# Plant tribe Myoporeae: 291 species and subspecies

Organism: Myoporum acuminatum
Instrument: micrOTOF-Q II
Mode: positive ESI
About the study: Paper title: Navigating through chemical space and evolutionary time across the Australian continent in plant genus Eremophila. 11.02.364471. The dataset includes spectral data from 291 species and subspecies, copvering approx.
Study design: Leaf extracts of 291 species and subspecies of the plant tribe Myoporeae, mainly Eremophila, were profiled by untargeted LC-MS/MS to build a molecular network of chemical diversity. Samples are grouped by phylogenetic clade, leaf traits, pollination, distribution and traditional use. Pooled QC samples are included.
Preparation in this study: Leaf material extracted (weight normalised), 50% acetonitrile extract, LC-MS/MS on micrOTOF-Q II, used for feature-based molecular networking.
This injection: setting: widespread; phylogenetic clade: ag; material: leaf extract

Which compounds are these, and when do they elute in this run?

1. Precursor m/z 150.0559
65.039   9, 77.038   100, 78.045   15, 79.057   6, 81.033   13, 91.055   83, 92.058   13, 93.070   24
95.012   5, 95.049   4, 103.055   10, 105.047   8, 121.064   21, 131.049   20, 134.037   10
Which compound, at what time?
Ion formula C8H8NO2+; adduct and structure open. Elutes at 501 s.
Peak formulas, by exact mass: 95.049 = C6H7O+; 95.012 = C5H3O2+; 91.055 = C7H7+; 81.033 = C5H5O+; 77.038 = C6H5+; 65.039 = C5H5+

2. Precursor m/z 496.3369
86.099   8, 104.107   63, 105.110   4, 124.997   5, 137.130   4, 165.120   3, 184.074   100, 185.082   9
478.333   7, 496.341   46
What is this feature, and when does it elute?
Ion formula C24H51NO7P+; adduct and structure open. Class: Glycerophospholipids. Elutes at 969 s.
Peak formulas, by exact mass: 496.341 = C24H51NO7P+ precursor; 478.333 = C24H49NO6P+; 185.082 = C9H13O4+; 104.107 = C5H14NO+

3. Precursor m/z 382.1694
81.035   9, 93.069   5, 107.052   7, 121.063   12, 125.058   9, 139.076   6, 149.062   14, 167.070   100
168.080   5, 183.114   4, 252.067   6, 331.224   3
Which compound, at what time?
Ion C15H28NO10+, likely [M+NH4]+ of C15H24O10; structure open. Class: Prenol lipids. Elutes at 71 s.
Ranked candidates for C15H24O10 [M+NH4]+: Harpagide, CC1(O)CC(O)C2(O)C=COC(OC3OC(CO)C(O)C(O)C3O)C12 15%; CC1(O)C(O)CC2(O)C=COC(OC3OC(CO)C(O)C(O)C3O)C21 3%; not listed 82%
Peak formulas, by exact mass: 168.080 = C12H10N+; 167.070 = C9H11O3+; 139.076 = C8H11O2+; 125.058 = C7H9O2+; 121.063 = C8H9O+; 93.069 = C7H9+; 81.035 = C5H5O+

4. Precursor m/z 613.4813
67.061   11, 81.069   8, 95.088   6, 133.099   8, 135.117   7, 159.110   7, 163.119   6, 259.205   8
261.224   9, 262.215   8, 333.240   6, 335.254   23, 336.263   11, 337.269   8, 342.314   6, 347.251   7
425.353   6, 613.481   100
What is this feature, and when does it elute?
Tentative composition C39H65O5+. Elutes at 1408 s.
Peak formulas, by exact mass: 613.481 = C39H65O5+ precursor; 335.254 = C21H35O3+; 333.240 = C21H33O3+; 261.224 = C18H29O+; 259.205 = C18H27O+; 135.117 = C10H15+; 81.069 = C6H9+

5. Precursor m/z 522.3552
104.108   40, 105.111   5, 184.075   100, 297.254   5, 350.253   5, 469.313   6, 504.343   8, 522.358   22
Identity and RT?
Ion formula C26H53NO7P+; adduct and structure open. Class: Glycerophospholipids. Elutes at 1007 s.
Peak formulas, by exact mass: 522.358 = C26H53NO7P+ precursor; 504.343 = C26H51NO6P+; 104.108 = C5H14NO+

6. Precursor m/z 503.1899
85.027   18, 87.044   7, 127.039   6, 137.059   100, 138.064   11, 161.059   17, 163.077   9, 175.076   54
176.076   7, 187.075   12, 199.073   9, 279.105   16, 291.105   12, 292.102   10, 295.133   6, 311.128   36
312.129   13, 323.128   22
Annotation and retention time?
Ion formula C26H31O10+; adduct and structure open. Elutes at 391 s.
Peak formulas, by exact mass: 323.128 = C20H19O4+; 311.128 = C19H19O4+; 295.133 = C19H19O3+; 291.105 = C12H19O8+; 279.105 = C11H19O8+; 199.073 = C13H11O2+; 187.075 = C12H11O2+; 175.076 = C11H11O2+; 161.059 = C10H9O2+; 137.059 = C8H9O2+; 127.039 = C6H7O3+; 87.044 = C4H7O2+; 85.027 = C4H5O2+
